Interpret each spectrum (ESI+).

add_spectrum(spectrum_id=1, selected_ion_mz=226.1226, charge_state="1+", m_z=np.array([105.0339, 105.0702, 226.1225]), I=np.array([999, 316, 262]), assignment=["C7H5O+ loss of C8H11N", "C8H9+ loss of C7H7NO", "precursor"])
Call: The ion is C15H16NO+. Elutes at 3.1 min.

add_spectrum(spectrum_id=2, selected_ion_mz=306.2057, charge_state="1+", m_z=np.array([69.0706, 71.0862, 81.0704, 85.0289, 99.0807, 105.0701, 122.0964, 148.0753, 167.1063, 288.1950, 306.2055]), I=np.array([82, 188, 40, 82, 222, 999, 260, 41, 76, 234, 119]), assignment=["C5H9+", "C5H11+", "C6H9+", "", "C6H11O+", "C8H9+", "C8H12N+ loss of C10H16O3", "C9H10NO+ loss of C9H18O2", "C10H15O2+ loss of C8H13NO", "C18H26NO2+ loss of H2O", "precursor"])
Call: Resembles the [M+H]+ spectrum of 3-hydroxydecanoyl phenethylamine (CCCCCCCC(O)CC(=O)NCCc1ccccc1, m/z 292.2271); the precursor differs by +O -H2. Formula C18H27NO3, [M+H]+. Probably CH2 oxidized to a carbonyl; the site is not known. The link is tentative. Elutes at 2.9 min.

add_spectrum(spectrum_id=3, selected_ion_mz=286.1795, charge_state="1+", m_z=np.array([57.0344, 69.0344, 79.0549, 81.0707, 91.0548, 93.0704, 105.0703, 107.0496, 109.0651, 119.0858, 121.1014, 122.0964, 147.0804, 148.0757, 268.1694, 286.1799]), I=np.array([43, 43, 380, 48, 156, 365, 999, 82, 64, 229, 568, 75, 361, 148, 175, 144]), assignment=["C3H5O+", "C4H5O+", "C6H7+", "C6H9+", "C7H7+ loss of C11H17NO2", "C7H9+ loss of C11H15NO2", "C8H9+ loss of C10H15NO2", "C7H7O+ loss of C11H17NO", "C7H9O+ loss of C11H15NO", "C9H11+ loss of C9H13NO2", "C9H13+ loss of C9H11NO2", "C8H12N+ loss of C10H12O2", "C10H11O+ loss of C8H13NO", "C9H10NO+ loss of C9H14O", "C18H22NO+ loss of H2O", "precursor"])
Call: Ion C18H24NO2+, likely [M+H]+ of C18H23NO2; structure open. Elutes at 3.0 min.

add_spectrum(spectrum_id=4, selected_ion_mz=251.1640, charge_state="1+", m_z=np.array([55.0551, 67.0550, 79.0548, 81.0705, 83.0498, 91.0548, 93.0703, 95.0862, 105.0704, 107.0496, 107.0857, 109.0652, 109.1016, 131.0859, 133.1013, 215.1430, 233.1533, 251.1637]), I=np.array([61, 172, 107, 129, 999, 84, 84, 69, 72, 160, 66, 73, 63, 55, 53, 56, 189, 366]), assignment=["C4H7+ loss of C11H16O3", "C5H7+ loss of C10H16O3", "C6H7+ loss of C9H16O3", "C6H9+ loss of C9H14O3", "C5H7O+ loss of C10H16O2", "C7H7+ loss of C8H16O3", "C7H9+ loss of C8H14O3", "C7H11+ loss of C8H12O3", "C8H9+ loss of C7H14O3", "C7H7O+ loss of C8H16O2", "C8H11+ loss of C7H12O3", "C7H9O+ loss of C8H14O2", "C8H13+ loss of C7H10O3", "C10H11+ loss of C5H12O3", "C10H13+ loss of C5H10O3", "C15H19O+ loss of 2 H2O", "C15H21O2+ loss of H2O", "precursor"])
Call: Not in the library, but it fragments like FA 18:4;O offset by -42.0470 = -C3H6. Ion C15H23O3+, neutral C15H22O3. The formula is firmer than the structure. Elutes at 3.2 min.

add_spectrum(spectrum_id=5, selected_ion_mz=326.1744, charge_state="1+", m_z=np.array([95.0497, 105.0337, 121.0649, 172.0878, 187.1114, 308.1635]), I=np.array([42, 999, 243, 75, 264, 119]), assignment=["C6H7O+", "C7H5O+", "C8H9O+", "", "C13H15O+ loss of C7H9NO2", "C20H22NO2+ loss of H2O"])
Call: The ion is C20H24NO3+. Elutes at 3.0 min.

add_spectrum(spectrum_id=6, selected_ion_mz=308.1643, charge_state="1+", m_z=np.array([105.0339, 172.0882, 187.1116, 308.1641]), I=np.array([999, 290, 348, 98]), assignment=["C7H5O+", "C12H12O+•", "C13H15O+ loss of C7H7NO", "precursor"])
Call: The ion is C20H22NO2+. Elutes at 3.2 min.

add_spectrum(spectrum_id=7, selected_ion_mz=383.1123, charge_state="1+", m_z=np.array([69.0343, 95.0497, 97.0289, 107.0859, 109.0651, 111.0444, 113.0600, 135.0805, 137.0596, 141.0546, 163.0753, 173.0234, 181.0858, 187.0390, 201.0181, 203.0337, 215.0337, 383.1122]), I=np.array([98, 264, 993, 125, 95, 185, 86, 195, 115, 198, 115, 95, 145, 125, 498, 459, 205, 999]), assignment=["C4H5O+", "C6H7O+", "C5H5O2+", "C8H11+", "C7H9O+", "C6H7O2+", "C6H9O2+", "C9H11O+", "C8H9O2+", "C7H9O3+", "C10H11O2+", "", "C10H13O3+", "C11H7O3+ loss of C10H12O4", "", "C11H7O4+ loss of C10H12O3", "C12H7O4+ loss of C9H12O3", "precursor"])
Call: Ion C21H19O7+, likely [M+H]+ of C21H18O7; structure open. Likely class: Coumarins and derivatives. Elutes at 3.1 min.

add_spectrum(spectrum_id=8, selected_ion_mz=322.2012, charge_state="1+", m_z=np.array([99.0808, 104.0625, 105.0702, 122.0966, 204.1019, 205.1097, 288.1962, 322.2011]), I=np.array([40, 142, 999, 163, 555, 98, 55, 294]), assignment=["C6H11O+", "C8H8+•", "C8H9+", "C8H12N+", "C12H14NO2+ loss of C6H14O2", "", "", "precursor"])
Call: Ion C18H28NO4+, likely [M+H]+ of C18H27NO4; structure open. Elutes at 3.1 min.

add_spectrum(spectrum_id=9, selected_ion_mz=385.1279, charge_state="1+", m_z=np.array([67.0551, 69.0707, 71.0500, 95.0497, 95.0860, 99.0445, 109.0650, 109.1016, 165.0908, 173.0232, 183.1018, 187.0384, 201.0180, 203.0337, 215.0336, 255.0654, 339.1230, 385.1277]), I=np.array([133, 132, 253, 203, 192, 473, 297, 166, 166, 175, 172, 256, 749, 782, 643, 138, 138, 999]), assignment=["C5H7+", "C5H9+", "C4H7O+", "C6H7O+", "C7H11+", "C5H7O2+", "C7H9O+", "C8H13+", "C10H13O2+", "", "C10H15O3+", "C11H7O3+ loss of C10H14O4", "", "C11H7O4+ loss of C10H14O3", "C12H7O4+ loss of C9H14O3", "C15H11O4+ loss of C6H10O3", "C20H19O5+ loss of CH2O2", "precursor"])
Call: The ion is C21H21O7+. Elutes at 3.2 min.

add_spectrum(spectrum_id=10, selected_ion_mz=302.1749, charge_state="1+", m_z=np.array([79.0549, 81.0704, 91.0548, 96.0448, 104.0625, 105.0702, 107.0495, 109.0651, 109.1014, 122.0965, 135.0441, 147.0805, 148.0758, 163.0991, 228.1379, 256.1329, 269.1776, 302.1748]), I=np.array([408, 98, 115, 111, 310, 999, 519, 81, 64, 82, 372, 75, 142, 67, 256, 473, 122, 523]), assignment=["C6H7+", "C6H9+", "C7H7+", "C5H6NO+", "C8H8+•", "C8H9+ loss of C10H15NO3", "C7H7O+ loss of C11H17NO2", "C7H9O+ loss of C11H15NO2", "C8H13+ loss of C10H11NO3", "C8H12N+ loss of C10H12O3", "C8H7O2+ loss of C10H17NO", "C10H11O+ loss of C8H13NO2", "C9H10NO+ loss of C9H14O2", "", "C15H18NO+ loss of C3H6O2", "C16H18NO2+ loss of C2H6O", "", "precursor"])
Call: The ion is C18H24NO3+. Elutes at 3.2 min.

add_spectrum(spectrum_id=11, selected_ion_mz=288.1953, charge_state="1+", m_z=np.array([67.0549, 79.0548, 81.0704, 93.0702, 105.0701, 107.0491, 107.0856, 121.1012, 122.0964, 123.1166, 131.0854, 148.0752, 149.0958, 214.1226, 270.1844, 288.1949]), I=np.array([135, 160, 262, 217, 968, 42, 141, 124, 117, 111, 71, 99, 158, 56, 999, 387]), assignment=["C5H7+", "C6H7+", "C6H9+", "C7H9+ loss of C11H17NO2", "C8H9+ loss of C10H17NO2", "", "C8H11+ loss of C10H15NO2", "", "C8H12N+ loss of C10H14O2", "", "C10H11+ loss of C8H15NO2", "C9H10NO+ loss of C9H16O", "C10H13O+ loss of C8H13NO", "C14H16NO+ loss of C4H10O", "C18H24NO+ loss of H2O", "precursor"])
Call: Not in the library, but it fragments like 3-hydroxydecanoyl phenethylamine (CCCCCCCC(O)CC(=O)NCCc1ccccc1) offset by -4.0313 = -H4. Formula C18H25NO2, [M+H]+. Probably four fewer hydrogens (two more double bonds or rings); the site is not known. The scaffold is a hypothesis. Elutes at 2.9 min.

add_spectrum(spectrum_id=12, selected_ion_mz=257.1642, charge_state="1+", m_z=np.array([83.0496, 132.0806, 144.0805, 175.1226, 226.1222, 257.1643]), I=np.array([488, 138, 999, 490, 48, 110]), assignment=["C5H7O+ loss of C11H14N2", "C9H10N+ loss of C7H11NO", "C10H10N+ loss of C6H11NO", "C11H15N2+ loss of C5H6O", "C15H16NO+ loss of CH5N", "precursor"])
Call: Ion C16H21N2O+, likely [M+H]+ of C16H20N2O; structure open. Elutes at 3.0 min.
Candidates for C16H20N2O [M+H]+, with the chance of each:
CC(C)=CC(=O)N(C)CCc1c[nH]c2ccccc12 (in silico) 0.16
none of these 0.84

add_spectrum(spectrum_id=13, selected_ion_mz=428.1703, charge_state="1+", m_z=np.array([95.0497, 97.0288, 109.0652, 141.0543, 181.0852, 201.0180, 203.0331, 215.0336, 383.1122]), I=np.array([91, 224, 47, 53, 53, 115, 106, 54, 999]), assignment=["C6H7O+", "C5H5O2+", "C7H9O+", "C7H9O3+", "", "", "C11H7O4+", "C12H7O4+", "C21H19O7+ loss of C2H7N"])
Call: The ion is C23H26NO7+. Elutes at 3.1 min.

add_spectrum(spectrum_id=14, selected_ion_mz=324.1590, charge_state="1+", m_z=np.array([105.0339, 173.0964, 203.1064, 237.1123, 324.1592]), I=np.array([999, 46, 206, 58, 310]), assignment=["C7H5O+", "C12H13O+ loss of C8H9NO2", "C13H15O2+ loss of C7H7NO", "", "precursor"])
Call: The ion is C20H22NO3+. Elutes at 3.2 min.

add_spectrum(spectrum_id=15, selected_ion_mz=261.1591, charge_state="1+", m_z=np.array([55.0549, 83.0496, 114.0914, 130.0649, 136.0755, 148.0753, 168.1015, 179.1176]), I=np.array([41, 999, 586, 260, 187, 745, 41, 82]), assignment=["C4H7+", "C5H7O+ loss of C10H14N2O", "C6H12NO+ loss of C9H9NO", "C9H8N+ loss of C6H13NO2", "C8H10NO+ loss of C7H11NO", "C9H10NO+ loss of C6H11NO", "C9H14NO2+ loss of C6H7N", "C10H15N2O+ loss of C5H6O"])
Call: Tentative composition C15H21N2O2+. Elutes at 3.0 min.

add_spectrum(spectrum_id=16, selected_ion_mz=410.2321, charge_state="1+", m_z=np.array([81.0705, 95.0497, 105.0339, 105.0702, 109.1013, 121.0650, 123.1173, 133.1012, 185.0960, 242.1176, 253.1583, 271.1687, 306.1470, 374.2112, 392.2218]), I=np.array([67, 88, 999, 47, 103, 98, 66, 77, 41, 112, 125, 73, 44, 72, 99]), assignment=["C6H9+", "C6H7O+", "C7H5O+", "C8H9+", "C8H13+", "C8H9O+", "C9H15+", "C10H13+", "C13H13O+", "C15H16NO2+ loss of C10H16O2", "C18H21O+ loss of C7H11NO3", "C18H23O2+ loss of C7H9NO2", "", "C25H28NO2+ loss of 2 H2O", "C25H30NO3+ loss of H2O"])
Call: Ion C25H32NO4+, likely [M+H]+ of C25H31NO4; structure open. Elutes at 3.1 min.
Candidates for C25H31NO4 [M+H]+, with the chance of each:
Acidissiminol epoxide, CC(=CCOc1ccc(CCNC(=O)c2ccccc2)cc1)C(O)CC1OC1(C)C 0.44
CC(=CCOc1ccc(CCNC(=O)c2ccccc2)cc1)C1CC(O)C(C)(C)O1 0.07
none of these 0.49

add_spectrum(spectrum_id=17, selected_ion_mz=259.1804, charge_state="1+", m_z=np.array([132.0807, 144.0807, 175.1229, 259.1803]), I=np.array([42, 999, 111, 157]), assignment=["C9H10N+ loss of C7H13NO", "C10H10N+ loss of C6H13NO", "C11H15N2+ loss of C5H8O", "precursor"])
Call: Ion C16H23N2O+, likely [M+H]+ of C16H22N2O; structure open. Elutes at 3.2 min.

add_spectrum(spectrum_id=18, selected_ion_mz=284.1644, charge_state="1+", m_z=np.array([57.0344, 79.0550, 85.0291, 91.0550, 95.0496, 105.0338, 105.0702, 107.0495, 107.0856, 109.1015, 117.0702, 119.0856, 122.0965, 135.0804, 148.0756, 163.0752, 256.1686, 284.1642]), I=np.array([111, 158, 73, 54, 58, 119, 999, 82, 60, 79, 62, 49, 107, 192, 292, 248, 58, 920]), assignment=["", "C6H7+", "C4H5O2+ loss of C14H17N", "C7H7+ loss of C11H15NO2", "C6H7O+ loss of C12H15NO", "C7H5O+ loss of C11H17NO", "C8H9+ loss of C10H13NO2", "C7H7O+ loss of C11H15NO", "C8H11+ loss of C10H11NO2", "", "", "", "C8H12N+ loss of C10H10O2", "C9H11O+ loss of C9H11NO", "C9H10NO+ loss of C9H12O", "C10H11O2+ loss of C8H11N", "", "precursor"])
Call: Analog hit: FA 10:3 amide of phenethylamine | [M+H]+ | delta +13.9793 | +O -H2. So [M+H]+ of C18H21NO2. The formula is firmer than the structure. Elutes at 3.1 min.

add_spectrum(spectrum_id=19, selected_ion_mz=402.1544, charge_state="1+", m_z=np.array([71.0501, 95.0496, 95.0861, 99.0445, 109.0652, 109.1013, 137.0959, 159.0439, 165.0911, 173.0232, 183.1013, 187.0390, 201.0181, 203.0337, 215.0336, 339.1230, 367.1166, 385.1277]), I=np.array([85, 136, 75, 175, 179, 101, 59, 55, 90, 58, 104, 112, 412, 454, 333, 59, 61, 999]), assignment=["C4H7O+", "C6H7O+", "C7H11+", "C5H7O2+", "C7H9O+", "C8H13+", "C9H13O+", "C10H7O2+", "C10H13O2+", "", "C10H15O3+", "C11H7O3+", "", "C11H7O4+ loss of C10H17NO3", "C12H7O4+ loss of C9H17NO3", "C20H19O5+ loss of CH5NO2", "C21H19O6+ loss of H2O + NH3", "C21H21O7+ loss of NH3"])
Call: Ion C21H24NO7+, likely [M+NH4]+ of C21H20O7; structure open. Likely class: Coumarins and derivatives. Elutes at 3.2 min.

add_spectrum(spectrum_id=20, selected_ion_mz=268.1696, charge_state="1+", m_z=np.array([69.0343, 71.0861, 79.0549, 81.0705, 91.0549, 93.0704, 105.0702, 107.0495, 119.0857, 121.1014, 122.0965, 147.0804, 148.0755, 190.1225, 234.1855, 268.1692]), I=np.array([72, 53, 389, 76, 206, 452, 999, 72, 321, 977, 117, 637, 165, 99, 112, 539]), assignment=["C4H5O+ loss of C14H17N", "C5H11+ loss of C13H11NO", "C6H7+ loss of C12H15NO", "C6H9+ loss of C12H13NO", "C7H7+ loss of C11H15NO", "C7H9+ loss of C11H13NO", "C8H9+ loss of C10H13NO", "C7H7O+ loss of C11H15N", "C9H11+ loss of C9H11NO", "C9H13+ loss of C9H9NO", "C8H12N+ loss of C10H10O", "C10H11O+ loss of C8H11N", "C9H10NO+ loss of C9H12", "C12H16NO+ loss of C6H6", "", "precursor"])
Call: The ion is C18H22NO+. Likely class: Fatty Acyls. Elutes at 3.2 min.

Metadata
Source: Limonia acidissima
Acquired on: Q Exactive
Study design: A toy ecometabolomics dataset of leaf extracts from many tropical plant species, each species sampled once or twice. It was built for a workshop on synthesising plant metabolomics with biodiversity and ecology. There is no treatment contrast.
Material: leaves
Extract: ethyl acetate (100%)
Method: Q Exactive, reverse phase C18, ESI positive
Study: sdiv ecometabolomics toydataset
MassIVE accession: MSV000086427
